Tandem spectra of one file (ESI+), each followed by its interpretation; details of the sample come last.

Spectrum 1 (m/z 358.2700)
(358.2697 999) (precursor),
(340.2599 95) (C18H34N3O3+ loss of H2O),
(322.2490 48) (C18H32N3O2+ loss of 2 H2O),
(242.1386 39) (C12H20NO4+ loss of C6H16N2),
(227.1755 106) (C12H23N2O2+ loss of C6H13NO2),
(214.1440 39) (C11H20NO3+ loss of C7H16N2O),
(213.1963 41) (C12H25N2O+ loss of C6H11NO3),
(209.1649 225) (C12H21N2O+ loss of C6H15NO3),
(117.1389 47) (C6H17N2+),
(114.0917 933) (C6H12NO+),
(100.1125 951) (C6H14N+),
(96.0813 41) (C6H10N+),
(83.0861 62) (C6H11+),
(55.0550 51) (C4H7+)
-> Ion C18H36N3O4+, likely [M+H]+ of C18H35N3O4; structure open. Class: Fatty Acyls. Estimated probability 0.97. Retention time: 2.3 min.
Chance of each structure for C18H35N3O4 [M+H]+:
- 6-[6-(6-aminohexanoylamino)hexanoylamino]hexanoic acid, NCCCCCC(=O)NCCCCCC(=O)NCCCCCC(=O)O: 0.06
- NCCCCCCNC(=O)CCCCC(=O)NCCCCCC(=O)O (in silico): 0.05
- other: 0.89

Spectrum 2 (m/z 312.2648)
(312.2644 999) (precursor),
(295.2386 38) (C17H31N2O2+ loss of NH3),
(294.0970 15),
(248.0929 13),
(244.2029 39) (C12H26N3O2+ loss of C5H8),
(227.1754 39) (C12H23N2O2+ loss of C5H11N),
(210.1480 15),
(209.1651 57) (C12H21N2O+ loss of C5H13NO),
(185.2014 46) (C11H25N2+ loss of C6H9NO2),
(168.1748 422) (C11H22N+ loss of C6H12N2O2),
(128.0710 43) (C6H10NO2+ loss of C11H24N2),
(111.0445 31) (C6H7O2+),
(100.1125 373) (C6H14N+),
(100.0762 35) (C5H10NO+),
(98.0970 34) (C6H12N+),
(83.0861 42) (C6H11+),
(74.0971 37) (C4H12N+),
(55.0550 18) (C4H7+)
-> Composition C17H34N3O2+; not identified further. Estimated probability 0.97. Retention time: 2.1 min.

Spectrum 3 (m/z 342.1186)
(342.1193 101) (precursor),
(324.2643 218),
(324.1082 210) (C15H18NO7+ loss of H2O),
(306.0987 156) (C15H16NO6+ loss of 2 H2O),
(296.1137 118) (C14H18NO6+ loss of CH2O2),
(278.1040 184) (C14H16NO5+ loss of CH2O2 + H2O),
(250.1081 128) (C13H16NO4+ loss of C2H4O4),
(232.0975 125) (C13H14NO3+ loss of C2H6O5),
(227.1761 165),
(226.1441 296) (C12H20NO3+ loss of C3O5),
(218.0827 90) (C12H12NO3+ loss of C3H8O5),
(209.1650 259),
(198.1493 286),
(189.0915 88) (C12H13O2+ loss of C3H7NO6),
(176.1072 103) (C11H14NO+ loss of C4H6O7),
(100.1125 856) (C6H14N+),
(98.0972 136) (C6H12N+),
(74.0971 999) (C4H12N+)
-> Ion C15H20NO8+, likely [M+H]+ of C15H19NO8; structure open. Estimated probability 0.87. Retention time: 2.1 min.

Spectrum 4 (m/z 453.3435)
(227.1753 999) (C12H23N2O2+),
(209.1649 279) (C12H21N2O+),
(100.1125 724) (C6H14N+)
-> Composition C24H45N4O4+; not identified further. Estimated probability 0.91. Retention time: 2.2 min.

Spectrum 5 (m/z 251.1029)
(251.1027 986) (precursor),
(233.1278 134),
(233.0924 999) (C12H13N2O3+ loss of H2O),
(219.1137 79),
(219.0766 190) (C11H11N2O3+ loss of CH4O),
(215.0820 527) (C12H11N2O2+ loss of 2 H2O),
(205.1011 95),
(205.0605 78) (C10H9N2O3+ loss of C2H6O),
(204.0526 91),
(192.1013 74),
(177.0908 86) (C11H13O2+ loss of CH2N2O2),
(159.0802 97) (C11H11O+ loss of CH4N2O3),
(149.0964 69) (C10H13O+ loss of C2H2N2O3),
(138.0547 117) (C7H8NO2+ loss of C5H7NO2),
(136.0756 87) (C8H10NO+ loss of C4H5NO3),
(131.0856 72) (C10H11+ loss of C2H4N2O4),
(119.0857 68) (C9H11+ loss of C3H4N2O4),
(105.0699 76) (C8H9+ loss of C4H6N2O4)
-> Composition C12H15N2O4+; not identified further. Estimated probability 0.98. Retention time: 2.1 min.

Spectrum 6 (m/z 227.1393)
(227.1389 269) (precursor),
(219.0482 64),
(210.1125 562) (C11H16NO3+ loss of NH3),
(209.1651 42),
(209.1295 62) (C11H17N2O2+ loss of H2O),
(182.1175 152) (C10H16NO2+ loss of CH3NO),
(164.1069 40),
(128.0708 447) (C6H10NO2+ loss of C5H9NO),
(124.0758 33),
(111.0444 331) (C6H7O2+ loss of C5H12N2O),
(110.0602 52) (C6H8NO+ loss of C5H11NO2),
(100.1124 288) (C6H14N+ loss of C5H5NO3),
(100.0761 999) (C5H10NO+ loss of C6H9NO2),
(96.0811 35),
(83.0498 100) (C5H7O+ loss of C6H12N2O2),
(82.0657 563) (C5H8N+ loss of C6H11NO3),
(56.0502 100) (C3H6N+ loss of C8H13NO3),
(55.0549 107) (C4H7+ loss of C7H12N2O3)
-> Ion C11H19N2O3+, likely [M+H]+ of C11H18N2O3; structure open. Estimated probability 0.72. Retention time: 2.1 min.

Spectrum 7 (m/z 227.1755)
(227.1754 160) (precursor),
(209.1649 158) (C12H21N2O+ loss of H2O),
(100.1124 999) (C6H14N+ loss of C6H9NO2),
(83.0861 67) (C6H11+ loss of C6H12N2O2),
(55.0550 58) (C4H7+ loss of C8H16N2O2)
-> Composition C12H23N2O2+; not identified further. Estimated probability 1.00. Retention time: 2.2 min.

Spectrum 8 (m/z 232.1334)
(232.1335 999) (precursor),
(214.1588 12),
(214.1226 33) (C14H16NO+ loss of H2O),
(208.9564 21),
(204.1009 12),
(190.9439 11),
(188.1434 20) (C13H18N+ loss of CO2),
(186.1279 157) (C13H16N+ loss of CH2O2),
(174.1273 27) (C12H16N+ loss of C2H2O2),
(158.0967 20) (C11H12N+ loss of C3H6O2),
(140.0711 11) (C7H10NO2+ loss of C7H8),
(126.0555 14) (C6H8NO2+ loss of C8H10),
(124.0766 15) (C7H10NO+ loss of C7H8O),
(113.9638 14),
(112.0760 27) (C6H10NO+ loss of C8H8O),
(111.0810 30) (C7H11O+ loss of C7H7NO),
(100.0759 13) (C5H10NO+ loss of C9H8O),
(96.0815 21) (C6H10N+ loss of C8H8O2)
-> Composition C14H18NO2+; not identified further. Estimated probability 0.98. Retention time: 2.1 min.

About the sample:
Source given for the study: environmental samples
Acquired on: Q Exactive
This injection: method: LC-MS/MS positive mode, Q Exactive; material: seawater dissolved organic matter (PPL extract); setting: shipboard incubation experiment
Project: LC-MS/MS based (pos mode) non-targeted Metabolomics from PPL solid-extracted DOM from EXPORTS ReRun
Keywords: dom, EXPORTS, Marine Metabolomics
Repository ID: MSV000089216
